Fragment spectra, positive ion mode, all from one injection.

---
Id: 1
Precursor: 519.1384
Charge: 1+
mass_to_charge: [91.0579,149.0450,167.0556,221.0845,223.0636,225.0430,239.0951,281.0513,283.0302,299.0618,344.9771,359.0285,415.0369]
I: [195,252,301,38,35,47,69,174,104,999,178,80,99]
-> No annotation. Elutes at 568 s.

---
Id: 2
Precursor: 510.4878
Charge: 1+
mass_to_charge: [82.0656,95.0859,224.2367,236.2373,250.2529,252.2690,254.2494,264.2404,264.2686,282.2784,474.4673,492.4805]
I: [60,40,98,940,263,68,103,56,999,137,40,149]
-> Lipid: Cer 32:1;O2 (C32H63NO3, [M+H]+). Elutes at 542 s.
Fragment ions: 282.2784 = C18H36NO+ | 264.2686 = C18H34N+ | 252.2690 = C17H34N+ | 250.2529 = C17H32N+ | 236.2373 = C16H30N+ | 224.2367 = C15H30N+ | 82.0656 = C5H8N+

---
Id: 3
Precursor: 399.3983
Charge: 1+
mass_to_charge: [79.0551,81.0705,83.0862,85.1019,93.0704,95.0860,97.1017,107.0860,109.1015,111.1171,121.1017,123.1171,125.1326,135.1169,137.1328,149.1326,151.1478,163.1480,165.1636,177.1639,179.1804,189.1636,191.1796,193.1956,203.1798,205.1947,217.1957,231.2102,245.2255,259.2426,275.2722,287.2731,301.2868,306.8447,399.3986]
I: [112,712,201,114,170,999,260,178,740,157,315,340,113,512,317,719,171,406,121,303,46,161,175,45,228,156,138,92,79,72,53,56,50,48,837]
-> Ion formula C29H51+; adduct and structure open. Elutes at 604 s.
Fragment ions: 399.3986 = C29H51+ (precursor) | 287.2731 = C21H35+ | 259.2426 = C19H31+ | 231.2102 = C17H27+ | 217.1957 = C16H25+ | 205.1947 = C15H25+ | 203.1798 = C15H23+ | 193.1956 = C14H25+ | 191.1796 = C14H23+ | 189.1636 = C14H21+ | 179.1804 = C13H23+ | 177.1639 = C13H21+ | 165.1636 = C12H21+ | 163.1480 = C12H19+ | 151.1478 = C11H19+ | 149.1326 = C11H17+ | 137.1328 = C10H17+ | 135.1169 = C10H15+ | 125.1326 = C9H17+ | 123.1171 = C9H15+ | 111.1171 = C8H15+ | 109.1015 = C8H13+ | 107.0860 = C8H11+ | 97.1017 = C7H13+ | 95.0860 = C7H11+ | 93.0704 = C7H9+ | 85.1019 = C6H13+ | 83.0862 = C6H11+ | 81.0705 = C6H9+ | 79.0551 = C6H7+

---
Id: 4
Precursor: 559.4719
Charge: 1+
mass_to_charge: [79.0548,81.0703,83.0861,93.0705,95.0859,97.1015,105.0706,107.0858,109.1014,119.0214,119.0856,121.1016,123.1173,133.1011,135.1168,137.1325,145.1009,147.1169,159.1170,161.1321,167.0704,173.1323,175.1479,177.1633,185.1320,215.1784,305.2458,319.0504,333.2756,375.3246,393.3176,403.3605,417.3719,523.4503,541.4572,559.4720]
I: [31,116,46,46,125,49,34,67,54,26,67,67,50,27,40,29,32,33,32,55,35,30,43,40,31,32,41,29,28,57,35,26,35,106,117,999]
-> Ion formula C36H63O4+; adduct and structure open. Class: Fatty Acyls. Elutes at 528 s.
Fragment ions: 559.4720 = C36H63O4+ (precursor) | 523.4503 = C36H59O2+ (loss of 2 H2O) | 417.3719 = C28H49O2+ | 185.1320 = C14H17+ | 177.1633 = C13H21+ | 175.1479 = C13H19+ | 173.1323 = C13H17+ | 167.0704 = C9H11O3+ | 161.1321 = C12H17+ | 159.1170 = C12H15+ | 147.1169 = C11H15+ | 145.1009 = C11H13+ | 137.1325 = C10H17+ | 135.1168 = C10H15+ | 133.1011 = C10H13+ | 123.1173 = C9H15+ | 119.0856 = C9H11+ | 109.1014 = C8H13+ | 107.0858 = C8H11+ | 105.0706 = C8H9+ | 97.1015 = C7H13+ | 95.0859 = C7H11+ | 93.0705 = C7H9+ | 83.0861 = C6H11+ | 81.0703 = C6H9+ | 79.0548 = C6H7+

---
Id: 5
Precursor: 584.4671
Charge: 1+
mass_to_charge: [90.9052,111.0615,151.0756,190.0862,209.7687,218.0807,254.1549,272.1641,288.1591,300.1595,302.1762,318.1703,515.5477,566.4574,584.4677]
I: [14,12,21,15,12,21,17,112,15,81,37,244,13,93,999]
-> Tentative composition C37H62NO4+. Elutes at 605 s.
Fragment ions: 584.4677 = C37H62NO4+ (precursor) | 566.4574 = C37H60NO3+ (loss of H2O) | 318.1703 = C18H24NO4+ | 302.1762 = C18H24NO3+ | 300.1595 = C18H22NO3+ | 288.1591 = C17H22NO3+ | 272.1641 = C17H22NO2+ | 254.1549 = C17H20NO+ | 218.0807 = C12H12NO3+ | 190.0862 = C11H12NO2+ | 151.0756 = C9H11O2+

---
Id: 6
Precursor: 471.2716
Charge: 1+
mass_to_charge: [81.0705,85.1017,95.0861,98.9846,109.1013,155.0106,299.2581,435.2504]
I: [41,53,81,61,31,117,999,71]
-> [M+H]+ of LPG 15:0, C21H43O9P. Elutes at 443 s.
Fragment ions: 435.2504 = C21H40O7P+ (loss of 2 H2O) | 299.2581 = C18H35O3+ | 155.0106 = C3H8O5P+ | 98.9846 = H4O4P+ | 95.0861 = C7H11+ | 85.1017 = C6H13+ | 81.0705 = C6H9+

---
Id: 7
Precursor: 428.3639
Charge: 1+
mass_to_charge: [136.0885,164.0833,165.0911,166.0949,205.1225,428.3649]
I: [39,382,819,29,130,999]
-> Unknown. Elutes at 550 s.

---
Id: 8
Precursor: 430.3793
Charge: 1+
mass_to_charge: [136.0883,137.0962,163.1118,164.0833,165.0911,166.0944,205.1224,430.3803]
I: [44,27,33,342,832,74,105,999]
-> Unknown. Elutes at 566 s.

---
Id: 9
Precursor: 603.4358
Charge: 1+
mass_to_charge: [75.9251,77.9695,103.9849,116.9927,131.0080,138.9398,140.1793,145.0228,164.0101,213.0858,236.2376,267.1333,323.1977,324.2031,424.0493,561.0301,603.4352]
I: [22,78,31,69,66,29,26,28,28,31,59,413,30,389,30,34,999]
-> Unknown. Elutes at 524 s.

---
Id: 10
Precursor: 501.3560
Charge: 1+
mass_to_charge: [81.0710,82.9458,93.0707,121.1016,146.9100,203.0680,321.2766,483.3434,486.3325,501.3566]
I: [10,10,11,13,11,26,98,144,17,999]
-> Ion C29H50NaO5+, likely [M+Na]+ of C29H50O5; structure open. Elutes at 443 s.
Fragment ions: 501.3566 = C29H50NaO5+ (precursor) | 486.3325 = C28H47NaO5+• | 483.3434 = C29H48NaO4+ (loss of H2O) | 321.2766 = C19H38NaO2+ | 203.0680 = C10H12NaO3+ | 93.0707 = C7H9+

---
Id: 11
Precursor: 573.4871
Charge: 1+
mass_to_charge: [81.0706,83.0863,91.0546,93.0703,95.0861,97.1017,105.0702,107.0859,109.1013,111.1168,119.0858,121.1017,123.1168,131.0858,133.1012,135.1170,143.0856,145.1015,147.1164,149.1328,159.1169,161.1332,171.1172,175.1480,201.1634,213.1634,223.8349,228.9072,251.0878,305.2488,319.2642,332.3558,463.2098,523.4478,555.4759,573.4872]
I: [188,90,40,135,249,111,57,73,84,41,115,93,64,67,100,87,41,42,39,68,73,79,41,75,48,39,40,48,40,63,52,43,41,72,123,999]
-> Ion formula C37H65O4+; adduct and structure open. Elutes at 561 s.
Fragment ions: 573.4872 = C37H65O4+ (precursor) | 555.4759 = C37H63O3+ (loss of H2O) | 319.2642 = C21H35O2+ | 305.2488 = C20H33O2+ | 213.1634 = C16H21+ | 201.1634 = C15H21+ | 175.1480 = C13H19+ | 171.1172 = C13H15+ | 161.1332 = C12H17+ | 159.1169 = C12H15+ | 149.1328 = C11H17+ | 147.1164 = C11H15+ | 145.1015 = C11H13+ | 143.0856 = C11H11+ | 135.1170 = C10H15+ | 133.1012 = C10H13+ | 131.0858 = C10H11+ | 123.1168 = C9H15+ | 119.0858 = C9H11+ | 111.1168 = C8H15+ | 109.1013 = C8H13+ | 107.0859 = C8H11+ | 105.0702 = C8H9+ | 97.1017 = C7H13+ | 95.0861 = C7H11+ | 93.0703 = C7H9+ | 91.0546 = C7H7+ | 83.0863 = C6H11+ | 81.0706 = C6H9+

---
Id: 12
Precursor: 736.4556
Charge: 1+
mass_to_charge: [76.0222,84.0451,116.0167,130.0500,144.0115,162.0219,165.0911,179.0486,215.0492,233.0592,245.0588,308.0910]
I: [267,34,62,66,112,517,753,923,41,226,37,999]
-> Ion formula C39H66N3O8S+; adduct and structure open. Elutes at 432 s.
Fragment ions: 165.0911 = C10H13O2+ | 162.0219 = C5H8NO3S+ | 144.0115 = C5H6NO2S+ | 130.0500 = C5H8NO3+ | 116.0167 = C4H6NOS+ | 76.0222 = C2H6NS+

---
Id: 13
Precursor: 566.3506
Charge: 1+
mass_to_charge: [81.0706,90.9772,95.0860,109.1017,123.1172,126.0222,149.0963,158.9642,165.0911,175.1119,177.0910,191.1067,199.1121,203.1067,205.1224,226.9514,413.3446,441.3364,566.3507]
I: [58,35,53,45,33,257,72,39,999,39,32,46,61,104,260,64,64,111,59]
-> Tentative composition C31H52NO6S+. Elutes at 593 s.
Fragment ions: 566.3507 = C31H52NO6S+ (precursor) | 441.3364 = C29H45O3+ | 413.3446 = C25H49O2S+ | 205.1224 = C13H17O2+ | 203.1067 = C13H15O2+ | 199.1121 = C14H15O+ | 191.1067 = C12H15O2+ | 165.0911 = C10H13O2+ | 149.0963 = C10H13O+ | 126.0222 = C2H8NO3S+ | 109.1017 = C8H13+ | 95.0860 = C7H11+ | 81.0706 = C6H9+

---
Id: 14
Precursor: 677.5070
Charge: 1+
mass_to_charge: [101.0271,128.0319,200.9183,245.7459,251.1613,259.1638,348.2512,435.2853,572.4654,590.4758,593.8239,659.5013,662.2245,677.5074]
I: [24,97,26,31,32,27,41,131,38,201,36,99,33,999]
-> Ion C37H70N2NaO7+, likely [M+Na]+ of C37H70N2O7; structure open. Elutes at 546 s.
Fragment ions: 677.5074 = C37H70N2NaO7+ (precursor) | 590.4758 = C34H65NNaO5+ (loss of C3H5NO2) | 572.4654 = C34H63NNaO4+ | 348.2512 = C19H35NNaO3+ | 259.1638 = C10H24N2NaO4+ | 128.0319 = C3H7NNaO3+
Ranked candidates for C37H70N2O7 [M+Na]+: CC(C)CCCCCCCCCCCC(=O)OC(CCCCCCCCCCCC(C)C)CC(=O)NCC(=O)NC(CO)C(=O)O 50% | NAGlySer 15:0/17:0, CCCCCCCCCCCCCCC(=O)OC(CCCCCCCC)CCCCCCCC(=O)NCC(=O)NC(CO)C(=O)O 11% | CCCC(C)CCCCCCCCCC(CC(=O)NCC(=O)NC(CO)C(=O)O)OC(=O)CCCCCCCCCCCC(C)C 4% | not listed 35%

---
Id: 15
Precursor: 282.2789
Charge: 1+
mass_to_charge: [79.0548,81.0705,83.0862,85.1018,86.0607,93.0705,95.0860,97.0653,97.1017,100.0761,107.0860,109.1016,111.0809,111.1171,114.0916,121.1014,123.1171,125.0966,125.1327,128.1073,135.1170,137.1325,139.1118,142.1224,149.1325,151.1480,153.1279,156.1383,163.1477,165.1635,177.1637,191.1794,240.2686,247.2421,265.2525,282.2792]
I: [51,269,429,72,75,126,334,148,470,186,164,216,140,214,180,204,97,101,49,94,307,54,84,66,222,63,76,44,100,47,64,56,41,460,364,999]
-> Ion formula C18H36NO+; adduct and structure open. Class: Fatty Acyls. Possibly formed in the source. Elutes at 435 s.
Fragment ions: 282.2792 = C18H36NO+ (precursor) | 265.2525 = C18H33O+ (loss of NH3) | 247.2421 = C18H31+ (loss of H2O + NH3) | 240.2686 = C16H34N+ (loss of C2H2O) | 165.1635 = C12H21+ | 156.1383 = C9H18NO+ | 153.1279 = C10H17O+ | 151.1480 = C11H19+ | 149.1325 = C11H17+ | 142.1224 = C8H16NO+ | 139.1118 = C9H15O+ | 137.1325 = C10H17+ | 135.1170 = C10H15+ | 128.1073 = C7H14NO+ | 125.1327 = C9H17+ | 125.0966 = C8H13O+ | 123.1171 = C9H15+ | 114.0916 = C6H12NO+ | 111.1171 = C8H15+ | 111.0809 = C7H11O+ | 109.1016 = C8H13+ | 107.0860 = C8H11+ | 100.0761 = C5H10NO+ | 97.1017 = C7H13+ | 97.0653 = C6H9O+ | 95.0860 = C7H11+ | 93.0705 = C7H9+ | 86.0607 = C4H8NO+ | 85.1018 = C6H13+ | 83.0862 = C6H11+ | 81.0705 = C6H9+ | 79.0548 = C6H7+

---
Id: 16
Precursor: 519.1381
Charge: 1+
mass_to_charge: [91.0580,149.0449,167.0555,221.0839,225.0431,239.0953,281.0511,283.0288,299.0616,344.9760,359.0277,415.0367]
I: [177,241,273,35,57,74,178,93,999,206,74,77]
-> Unknown. Elutes at 467 s.

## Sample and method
Source: Mus musculus
Instrument: Q Exactive
Study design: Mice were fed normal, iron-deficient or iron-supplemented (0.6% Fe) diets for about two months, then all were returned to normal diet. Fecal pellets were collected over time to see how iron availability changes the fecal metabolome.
Treatment: normal diet (control)
Material: feces
Time: day 61
Extract: methanol-water (4:1)
Health: healthy
Method: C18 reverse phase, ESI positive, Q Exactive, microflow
Data set: 09182020 Mouse diet study microflow
Repository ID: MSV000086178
